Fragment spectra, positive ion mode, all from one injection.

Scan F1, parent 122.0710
54.034(1) (C3H4N+ (loss of C3H4N2)), 81.045(4) (C4H5N2+ (loss of C2H3N)), 94.065(2), 122.071(100) (C6H8N3+ (precursor))
Result: Composition C6H8N3+; not identified further. Estimated probability 1.00. RT = 344 s

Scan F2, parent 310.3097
55.055(7) (C4H7+), 57.070(7) (C4H9+), 60.045(18) (C2H6NO+), 69.070(21) (C5H9+), 71.086(8) (C5H11+), 82.945(4), 83.086(21) (C6H11+), 85.101(9) (C6H13+), 97.101(22) (C7H13+), 111.117(14) (C8H15+), 141.959(5), 157.005(4), 159.969(5), 268.300(31) (C18H38N+ (loss of C2H2O)), 310.310(100) (C20H40NO+ (precursor))
Result: Composition C20H40NO+; not identified further. Estimated probability 1.00. RT = 356 s.
Possible structures for C20H39NO [M+H]+ (probability): N-[(Z)-octadec-9-enyl]acetamide, CCCCCCCCC=CCCCCCCCCNC(C)=O (0.30) | something else (0.70)

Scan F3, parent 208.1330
58.065(7) (C3H8N+), 60.081(4) (C3H10N+), 84.960(64), 102.970(18), 107.048(16) (C7H7O+), 125.986(6), 130.869(4), 143.997(22), 149.060(100) (C9H9O2+ (loss of C3H9N)), 208.133(64) (C12H18NO2+ (precursor))
Result: Composition C12H18NO2+; not identified further. Estimated probability 1.00. RT = 587 s.
Possible structures for C12H17NO2 [M]+ (probability): Phenylalanine betaine, C[N+](C)(C)C(Cc1ccccc1)C(=O)[O-] (0.12) | something else (0.88)

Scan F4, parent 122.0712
54.034(1) (C3H4N+ (loss of C3H4N2)), 81.045(5) (C4H5N2+ (loss of C2H3N)), 94.065(1), 122.071(100) (C6H8N3+ (precursor))
Result: Composition C6H8N3+; not identified further. Estimated probability 1.00. RT = 824 s

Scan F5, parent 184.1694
55.055(8) (C4H7+), 57.070(4) (C4H9+), 58.066(5) (C3H8N+), 60.045(32) (C2H6NO+), 69.070(48) (C5H9+), 72.081(3), 83.086(31) (C6H11+), 84.081(2), 86.096(4), 100.112(2), 118.967(2), 120.965(6), 125.096(5) (C8H13O+ (loss of C3H9N)), 125.132(16) (C9H17+ (loss of C2H5NO)), 142.159(100) (C9H20N+ (loss of C2H2O)), 143.162(2), 167.100(2), 184.169(89) (C11H22NO+ (precursor))
Result: Composition C11H22NO+; not identified further. Estimated probability 0.99. RT = 829 s

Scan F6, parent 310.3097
55.055(5) (C4H7+), 57.070(20) (C4H9+), 60.045(26) (C2H6NO+), 67.015(3), 67.055(4) (C5H7+), 69.070(21) (C5H9+), 71.086(19) (C5H11+), 80.948(5), 83.086(27) (C6H11+), 85.101(6) (C6H13+), 97.101(21) (C7H13+), 111.117(6) (C8H15+), 268.299(40) (C18H38N+ (loss of C2H2O)), 310.310(100) (C20H40NO+ (precursor))
Result: Composition C20H40NO+; not identified further. Estimated probability 1.00. RT = 835 s.
Possible structures for C20H39NO [M+H]+ (probability): N-[(Z)-octadec-9-enyl]acetamide, CCCCCCCCC=CCCCCCCCCNC(C)=O (0.30) | something else (0.70)

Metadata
Instrument: Q Exactive
Study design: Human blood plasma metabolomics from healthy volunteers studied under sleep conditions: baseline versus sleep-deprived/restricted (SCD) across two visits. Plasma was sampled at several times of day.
Method: C18 positive mode Q Exactive
Run type: blank
Study: ONR Primary - Human-Plasma
Keywords: GNPS, metabolomics, sleep, humans
